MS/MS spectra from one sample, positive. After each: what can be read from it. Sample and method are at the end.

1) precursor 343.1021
81.0366 10
137.0599 10 C8H9O2+
137.0996 8
140.0439 16
149.0986 12
155.0695 8 C8H11O3+ (C7H8O6 lost)
163.1097 7
180.0746 8
181.0486 100 C9H9O4+ (C6H10O5 lost)
182.0503 12
183.1017 22 C10H15O3+ (C5H4O6 lost)
199.0587 12
233.1481 7
273.0961 8 C12H17O7+ (C3H2O2 lost)
298.1719 9
307.1868 17
325.0960 9
341.1583 8
Identity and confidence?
Ion formula C15H19O9+; adduct and structure open. Observed at 189 s.

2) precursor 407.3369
85.1008 9 C6H13+
89.0601 65
90.0635 4
99.1176 9 C7H15+
113.1339 9
133.0854 78
134.0931 5
151.0965 11 C6H15O4+
169.1959 10
177.1119 23
195.1204 5
213.2226 11
221.1398 4
239.1496 47 C10H23O6+ (C12H24 lost)
240.1528 6
257.2485 10
363.3141 6
407.3364 100 precursor
What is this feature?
Formula C22H46O6, ion [M+H]+. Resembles Laureth-5 (CCCCCCCCCCCCOCCOCCOCCOCCOCCO) but not peak for peak; possibly an isomer. Chain, branch and double-bond positions are not determined. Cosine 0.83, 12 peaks. Observed at 390 s.

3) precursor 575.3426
125.0957 20 C8H13O+
171.1025 19
189.1124 31 C9H17O4+
227.1275 66 C12H19O4+
228.1323 9
245.1372 30 C12H21O5+
369.2284 60
370.2314 13
387.2371 100 C20H35O7+ (C9H16O4 lost)
388.2423 25
397.2231 12 C21H33O7+ (C8H18O4 lost)
415.2341 51
416.2351 17
539.3233 49
540.3248 13
557.3325 76 C29H49O10+ (H2O lost)
558.3358 28
575.3471 9 precursor
What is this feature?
Ion formula C29H51O11+; adduct and structure open. Another ion of the same compound would help confirm this. Observed at 299 s.

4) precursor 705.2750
137.0632 5
181.0499 100 C9H9O4+
182.0509 10
199.0618 12
219.0998 5
245.1364 3
273.1050 3
325.0862 3
325.1929 3
327.1573 4 C20H23O4+
343.1002 25 C15H19O9+
344.1115 3
367.2110 5 C20H31O6+
379.2157 5
405.1859 4
407.2065 4
437.2435 3
493.1363 3
What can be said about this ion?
C35H45O15+; most likely C35H44O15 as [M+H]+. No structure assigned. Class: Lignan glycosides. Observed at 200 s.
Structure candidates for C35H44O15 [M+H]+, most likely first: COc1cc(CC(CO)C(CO)Cc2ccc(OC3OC(COC(=O)c4cc(OC)c(O)c(OC)c4)C(O)C(O)C3O)c(OC)c2)ccc1O (in silico) (16%); none of these (84%)

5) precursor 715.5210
85.1016 5 C6H13+
89.0598 41 C4H9O2+
117.0924 9
133.0860 58 C6H13O3+
169.1953 6 C12H25+
177.1124 44 C8H17O4+
213.2221 8
221.1392 15
257.2485 25
265.1653 12 C12H25O6+
301.2727 20 C18H37O3+
309.1925 8
353.2170 5 C16H33O8+
397.2468 4
399.2544 5
441.2696 5 C20H41O10+
547.3357 8
715.5210 100 precursor
Best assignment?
C36H75O13+; most likely C36H74O13 as [M+H]+. No structure assigned. Observed at 383 s.
Structure candidates for C36H74O13 [M+H]+, most likely first: CCCCCCCCCCCCOCCOCCOCCOCCOCCOCCOCCOCCOCCOCCOCCOCCO (30%); none of these (70%)

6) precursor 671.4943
85.1021 7
89.0602 53 C4H9O2+
117.0911 8 C6H13O2+
131.0697 5 C6H11O3+
133.0861 53 C6H13O3+
161.1168 5 C8H17O3+
169.1951 8 C12H25+
177.1123 43 C8H17O4+
213.2227 9
221.1386 17 C10H21O5+
257.2478 26 C16H33O2+
258.2503 6
265.1634 8 C12H25O6+
301.2737 25 C18H37O3+
309.1920 8
503.3074 17 C22H47O12+ (C12H24 lost)
504.3123 5
671.4933 100 precursor
Annotation?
C34H71O12+; most likely C34H70O12 as [M+H]+. No structure assigned. Class: Organooxygen compounds. Observed at 384 s.
Structure candidates for C34H70O12 [M+H]+, most likely first: CCCCCCCCCCCCOCCOCCOCCOCCOCCOCCOCCOCCOCCOCCOCCO (45%); none of these (55%)

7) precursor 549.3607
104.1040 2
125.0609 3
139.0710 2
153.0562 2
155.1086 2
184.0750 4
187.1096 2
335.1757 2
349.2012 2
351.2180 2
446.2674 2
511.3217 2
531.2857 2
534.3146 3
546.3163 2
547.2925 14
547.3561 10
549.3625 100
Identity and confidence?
No confident match or formula. Observed at 257 s.

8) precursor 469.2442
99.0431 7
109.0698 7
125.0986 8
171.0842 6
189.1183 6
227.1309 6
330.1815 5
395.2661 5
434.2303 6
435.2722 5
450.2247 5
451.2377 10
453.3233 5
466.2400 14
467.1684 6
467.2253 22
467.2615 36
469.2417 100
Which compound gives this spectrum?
No annotation. Observed at 264 s.

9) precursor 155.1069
83.0502 1
85.0280 15 C4H5O2+ (C5H10 lost)
91.0548 3 C7H7+ (C2H8O2 lost)
93.0696 8 C7H9+ (C2H6O2 lost)
95.0480 2 C6H7O+ (C3H8O lost)
95.0854 45 C7H11+ (C2H4O2 lost)
96.0905 2
99.0436 2 C5H7O2+ (C4H8 lost)
99.0809 9 C6H11O+ (C3H4O lost)
101.0581 2
109.1016 40 C8H13+ (CH2O2 lost)
113.0601 8 C6H9O2+ (C3H6 lost)
113.0963 1
119.0858 15 C9H11+ (2 H2O lost)
127.1103 7
137.0962 33 C9H13O+ (H2O lost)
138.1044 1
155.1064 100 precursor
Which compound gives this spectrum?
Ion formula C9H15O2+; adduct and structure open. Observed at 202 s.

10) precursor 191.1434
81.0702 8 C6H9+ (C7H10O lost)
95.0851 9 C7H11+ (C6H8O lost)
105.0688 10 C8H9+ (C5H10O lost)
107.0475 13
107.0850 16 C8H11+ (C5H8O lost)
114.0320 13
117.0342 12
121.0982 20
133.1011 100 C10H13+ (C3H6O lost)
135.0797 11 C9H11O+ (C4H8 lost)
136.0287 8
137.0934 21
149.1322 17 C11H17+ (C2H2O lost)
161.0587 17
163.0728 15
174.1428 9
179.0759 10
191.1421 83 precursor
Which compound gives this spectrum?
Ion formula C13H19O+; adduct and structure open. Observed at 172 s.
Structure candidates for C13H18O [M+H]+, most likely first: 4-(2,4,4-trimethylcyclohexa-1,5-dien-1-yl)but-3-en-2-one, CC(=O)C=CC1=C(C)CC(C)(C)C=C1 (5%); Megastigmatrienone, C=CC=CC1C(C)=CC(=O)CC1(C)C (4%); 4,6-dimethyltricyclo[3.3.3.01,5]undec-3-en-2-one, CC1=CC(=O)C23CCCC12C(C)CC3 (3%); none of these (88%)

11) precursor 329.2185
95.0859 2 C7H11+
109.1007 2 C8H13+
115.0872 1 C5H11N2O+
116.0711 3 C5H10NO2+
130.0958 1
137.0972 2
155.1067 15 C9H15O2+ (C6H14N4O2 lost)
156.1114 2
158.0912 4 C6H12N3O2+ (C9H17NO2 lost)
166.1246 1
170.0551 1 C6H8N3O3+ (C9H21NO lost)
175.1196 10 C6H15N4O2+ (C9H14O2 lost)
176.1223 1
270.1677 2 C12H22N4O3+•
311.2067 1 C15H27N4O3+ (H2O lost)
312.1944 3
327.1963 1
329.2185 100 precursor
What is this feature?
C15H29N4O4+; most likely C15H28N4O4 as [M+H]+. No structure assigned. Class: Carboxylic acids and derivatives. Observed at 161 s.

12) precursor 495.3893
85.1020 19 C6H13+
89.0602 100 C4H9O2+
99.1169 9 C7H15+
113.1325 7 C8H17+
117.0911 9 C6H13O2+
133.0859 95 C6H13O3+
141.1639 6
169.1953 20 C12H25+
177.1120 50 C8H17O4+
213.2210 13
221.1388 21 C10H21O5+
239.1486 6 C10H23O6+
257.2479 33 C16H33O2+
283.1761 6
301.2730 17
327.2019 44 C14H31O8+ (C12H24 lost)
451.3632 6
495.3904 92 precursor
Best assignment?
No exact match. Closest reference: Laureth-5, CCCCCCCCCCCCOCCOCCOCCOCCOCCO ([M+H]+ 407.3367), shifted by +88.0524 (+C4H8O2). (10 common, 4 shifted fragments) Ion C26H55O8+, neutral C26H54O8. The scaffold is a hypothesis. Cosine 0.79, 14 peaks. Observed at 386 s.

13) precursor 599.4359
99.0821 6
115.0758 11 C6H11O2+
117.0905 100 C6H13O2+
135.1013 5 C6H15O3+
175.1323 73 C9H19O3+
176.1363 9
227.1239 4
233.1749 35 C12H25O4+
234.1756 5
291.2166 20 C15H31O5+
349.2579 11 C18H37O6+
367.2746 4
407.2999 5 C21H43O7+ (C9H20O4 lost)
415.2297 7
425.3134 6
596.3132 31
597.3253 15
599.4353 16 precursor
Which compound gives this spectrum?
PPG (10), CC(O)COC(C)COC(C)COC(C)COC(C)COC(C)COC(C)COC(C)COC(C)COC(C)CO or a close isomer (C30H62O11, [M+H]+). Observed at 290 s.
Structure candidates for C30H62O11 [M+H]+, most likely first: PPG (10), CC(O)COC(C)COC(C)COC(C)COC(C)COC(C)COC(C)COC(C)COC(C)COC(C)CO (44%); CC(O)COC(C)COC(C)COC(C)COC(C)COCC(C)OCC(C)OCC(C)OCC(C)OCC(C)O (13%); none of these (43%)

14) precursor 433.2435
79.0564 2
83.0851 4 C6H11+
97.1004 5 C7H13+
125.0960 28 C8H13O+
135.0812 2
153.0905 2
171.1025 11
189.1131 17
227.1282 71 C12H19O4+
228.1285 5
245.1380 100 C12H21O5+ (C9H16O4 lost)
246.1448 7
397.2228 16 C21H33O7+ (2 H2O lost)
415.2315 45 C21H35O8+ (H2O lost)
416.2339 10
417.2937 2
431.2014 2
431.2383 4
Identity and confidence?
Best ion formula, uncertain: C21H37O9+. Observed at 249 s.

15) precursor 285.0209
92.0492 5 C6H6N+ (piece *c1ccc(N)cc1)
108.0446 17 C6H6NO+ (C4H4ClN3OS lost)
130.0171 3
156.0113 100 C6H6NO2S+ (piece *S(=O)(=O)c1ccc(N)cc1)
157.0145 7
158.0081 3
283.1532 3
285.0213 46 precursor
Which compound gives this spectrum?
Best structure, with high confidence: Sulfachloropyridazine, Nc1ccc(S(=O)(=O)Nc2ccc(Cl)nn2)cc1 (C10H9ClN4O2S, [M+H]+). Observed at 149 s.
Structure candidates for C10H9ClN4O2S [M+H]+, most likely first: Sulfachloropyridazine, Nc1ccc(S(=O)(=O)Nc2ccc(Cl)nn2)cc1 (90%); Sulfaclozine, Nc1ccc(S(=O)(=O)Nc2cncc(Cl)n2)cc1 (4%); none of these (6%)

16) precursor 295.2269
81.0711 24
83.0865 22
93.0694 19 C7H9+
95.0853 19 C7H11+
99.0804 35 C6H11O+ (C12H20O2 lost)
109.0999 20
133.1027 19
135.1165 19 C10H15+ (C8H16O3 lost)
151.1122 37 C10H15O+ (C8H16O2 lost)
161.1332 28 C12H17+ (C6H14O3 lost)
163.1076 17
179.1470 15
189.1095 13
259.2008 22
277.2150 100 C18H29O2+ (H2O lost)
278.1557 19
278.2216 27
295.2266 83 precursor
Annotation?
Ion formula C18H31O3+; adduct and structure open. Observed at 241 s.

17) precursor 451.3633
85.1013 14 C6H13+
89.0602 88
99.1164 8 C7H15+
113.1321 6 C8H17+
133.0863 82
134.0901 5
169.1953 18 C12H25+
177.1120 42
195.1235 8
213.2211 13 C14H29O+
221.1371 6
239.1501 7
257.2474 30 C16H33O2+ (C8H18O5 lost)
283.1750 44 C12H27O7+ (C12H24 lost)
301.2749 13
363.3117 5
407.3366 7 C22H47O6+ (C2H4O lost)
451.3631 100 precursor
Which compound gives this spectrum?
C24H51O7+; most likely C24H50O7 as [M+H]+. No structure assigned. Observed at 387 s.
Structure candidates for C24H50O7 [M+H]+, most likely first: Hexaethylene glycol monododecyl ether, CCCCCCCCCCCCOCCOCCOCCOCCOCCOCCO (46%); none of these (54%)

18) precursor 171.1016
79.0547 7 C6H7+ (C3H8O3 lost)
81.0690 4 C6H9+ (C3H6O3 lost)
83.0500 5
85.0652 6 C5H9O+ (C4H6O2 lost)
93.0347 3
93.0702 8 C7H9+ (C2H6O3 lost)
97.1029 4
99.0442 26 C5H7O2+ (C4H8O lost)
101.0235 25 C4H5O3+ (C5H10 lost)
107.0862 33 C8H11+ (CH2O2 + H2O lost)
109.1010 4 C8H13+ (CH2O3 lost)
111.0448 28 C6H7O2+ (C3H8O lost)
115.0399 6
119.0341 3
125.0959 18 C8H13O+ (CH2O2 lost)
135.0806 8 C9H11O+ (2 H2O lost)
153.0912 4 C9H13O2+ (H2O lost)
171.1018 100 precursor
What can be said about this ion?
C9H15O3+; most likely C9H14O3 as [M+H]+. No structure assigned. Observed at 232 s.

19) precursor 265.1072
115.0549 8 C9H7+ (C5H10O5 lost)
117.0705 12 C9H9+ (C5H8O5 lost)
145.0654 32 C10H9O+ (C4H8O4 lost)
156.0573 8
173.0601 83 C11H9O2+ (C3H8O3 lost)
174.0640 11
175.0372 4
190.0624 44 C11H10O3+•
191.0662 10
203.0687 15
205.0862 100 C12H13O3+ (C2H4O2 lost)
206.0890 16
209.1169 7 C12H17O3+ (C2O2 lost)
217.0851 50 C13H13O3+ (CH4O2 lost)
223.0957 10 C12H15O4+ (C2H2O lost)
235.0957 14 C13H15O4+ (CH2O lost)
249.1468 8
265.1056 9 precursor
Identity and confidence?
Ion formula C14H17O5+; adduct and structure open. Observed at 176 s.

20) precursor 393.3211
85.1017 74 C6H13+
89.0598 24
99.1165 32 C7H15+
103.0743 5 C5H11O2+
125.1326 4 C9H17+
133.0852 26
141.1638 100 C10H21+
142.1656 4
151.0988 4
165.0922 4
177.1134 35
181.1960 7
195.1229 81 C8H19O5+ (C13H26O lost)
196.1229 4
235.1584 10
253.1645 48 C11H25O6+ (C10H20 lost)
254.1639 4
393.3197 12 precursor
Annotation?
C21H45O6+; most likely C21H44O6 as [M+H]+. No structure assigned. Observed at 366 s.
Structure candidates for C21H44O6 [M+H]+, most likely first: CCCCCCCCCCOCC(C)OCCOCCOCCOCCO (in silico) (14%); none of these (86%)

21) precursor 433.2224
107.0493 41 C7H7O+
131.0494 33 C9H7O+
133.0642 7 C9H9O+
147.0804 13 C10H11O+
171.0820 5
173.0599 6 C11H9O2+
173.0975 5
187.1114 15 C13H15O+
189.1290 10
203.0715 10
213.1283 5
245.1410 5
307.1691 100 C21H23O2+ (C3H10O5 lost)
308.1720 19
349.1791 28 C23H25O3+ (CH8O4 lost)
361.1785 31 C24H25O3+ (H8O4 lost)
362.1788 7
379.1868 11
Best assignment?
C24H33O7+; most likely C24H32O7 as [M+H]+. No structure assigned. Observed at 207 s.

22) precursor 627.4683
85.1015 12 C6H13+
87.0452 5
89.0595 58 C4H9O2+
117.0915 9 C6H13O2+
131.0687 5
133.0856 67 C6H13O3+
169.1943 7 C12H25+
177.1122 49 C8H17O4+
213.2188 9
221.1388 17 C10H21O5+
257.2479 25 C16H33O2+
265.1661 9
301.2741 18 C18H37O3+
309.1935 5
353.2192 4
459.2810 18 C20H43O11+ (C12H24 lost)
583.4422 5 C30H63O10+ (C2H4O lost)
627.4681 100 precursor
Annotation?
C32H67O11+; most likely C32H66O11 as [M+H]+. No structure assigned. Observed at 384 s.
Structure candidates for C32H66O11 [M+H]+, most likely first: CCCCCCCCCCCCOCCOCCOCCOCCOCCOCCOCCOCCOCCOCCO (46%); none of these (54%)

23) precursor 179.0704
91.0533 2 C7H7+ benzyl/tropylium
105.0692 1 C8H9+ (C2H2O3 lost)
115.0550 1 C9H7+ (CH2O2 + H2O lost)
118.0393 1
119.0496 6 C8H7O+ (C2H4O2 lost)
120.0549 1
121.0647 1
123.0456 1
133.0639 4 C9H9O+ (CH2O2 lost)
135.0471 1
136.0522 3
146.0344 3
147.0440 30 C9H7O2+ coumaroyl acylium
148.0458 1
161.0585 15 C10H9O2+ (H2O lost)
162.0638 1
164.0457 2
179.0703 100 precursor
Identity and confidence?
Putatively Coniferyl aldehyde (C10H10O3, [M+H]+): COc1cc(C=CC=O)ccc1O Isomers are not excluded. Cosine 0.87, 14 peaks. Observed at 169 s.

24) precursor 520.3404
93.0729 3
104.1078 18 C5H14NO+
105.1105 3
125.0984 3
127.1101 3
133.1021 3
184.0738 55 C5H15NO4P+
185.0873 4
221.1479 3
377.1770 2
501.3203 3
502.3312 4
503.3323 3
517.3245 6
517.3793 9
518.3312 6
518.3819 3
520.3400 100 precursor
What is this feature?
[M+H]+ of LPC 18:2, C26H50NO7P (rule-based lipid annotation). Observed at 350 s.

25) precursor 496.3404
85.1012 7 C6H13+
86.0958 9 C5H12N+
87.0467 5
89.0595 5
104.1064 18 C5H14NO+
124.9943 7
175.1505 7
184.0736 85 C5H15NO4P+
185.0786 6
227.1305 6
283.1775 12
313.2750 5
413.3278 13
419.2619 7
481.3650 10
493.3164 8
494.3286 7
496.3413 100 precursor
What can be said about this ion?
[M+H]+ of LPC 16:0, C24H50NO7P (rule-based lipid annotation). Branching and the place of the chain on the backbone are not determined. Observed at 367 s.

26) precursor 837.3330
167.0699 40 C9H11O3+
173.0599 29 C11H9O2+
190.0618 16 C11H10O3+•
205.0859 66 C12H13O3+
206.0895 11
217.0863 25 C13H13O3+
223.0968 10 C12H15O4+
235.0966 35 C13H15O4+
247.0966 11 C14H15O4+
265.1071 100 C14H17O5+
266.1104 16
315.0875 9
330.1103 35 C18H18O6+•
331.1158 9
383.1487 19 C22H23O6+
401.1590 83 C22H25O7+
402.1630 21
419.1711 11 C22H27O8+
Best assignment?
Ion formula C44H53O16+; adduct and structure open. Observed at 176 s.

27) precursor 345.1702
122.0345 3
123.0433 3
131.0484 9 C9H7O+
133.0653 11 C9H9O+
135.0785 3
137.0598 100 C8H9O2+
138.0630 5
151.0760 9 C9H11O2+ (C11H14O3 lost)
163.0751 27 C10H11O2+ (C10H14O3 lost)
164.0781 6
177.0874 3
181.0494 35 C9H9O4+ (C11H16O lost)
182.0538 4
203.1076 5
295.1314 13 C19H19O3+ (CH6O2 lost)
327.1600 18 C20H23O4+ (H2O lost)
343.1066 5
343.2306 5
Best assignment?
Ion formula C20H25O5+; adduct and structure open. Observed at 170 s.

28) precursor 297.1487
107.0496 49 C7H7O+ (C12H14O2 lost)
121.0388 15
127.0731 8
133.0653 100 C9H9O+ (C10H12O2 lost)
134.0664 21
143.1067 9 C8H15O2+ (C11H6O lost)
177.0900 24 C11H13O2+ (C8H8O lost)
183.0998 9
191.1064 24 C12H15O2+ (C7H6O lost)
192.1106 10
217.1978 9
233.0811 8
259.2065 9
267.1685 26
277.1544 18
279.1381 9 C19H19O2+ (H2O lost)
295.1675 33
295.2266 14
Which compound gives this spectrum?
Ion formula C19H21O3+; adduct and structure open. Observed at 185 s.

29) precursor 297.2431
81.0701 18 C6H9+
95.0856 30 C7H11+
109.1012 27 C8H13+ (C10H20O3 lost)
121.1028 8
123.1173 14 C9H15+ (C9H18O3 lost)
127.1119 12 C8H15O+ (C10H18O2 lost)
137.1335 13
155.1470 7
169.1226 57 C10H17O2+ (C8H16O lost)
170.1246 11
195.1414 7
233.2276 7
251.2411 10
261.2201 13 C18H29O+ (2 H2O lost)
277.2190 13
279.2321 100 C18H31O2+ (H2O lost)
280.2343 12
297.2418 16 precursor
Which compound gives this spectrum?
Ion formula C18H33O3+; adduct and structure open. Observed at 369 s.
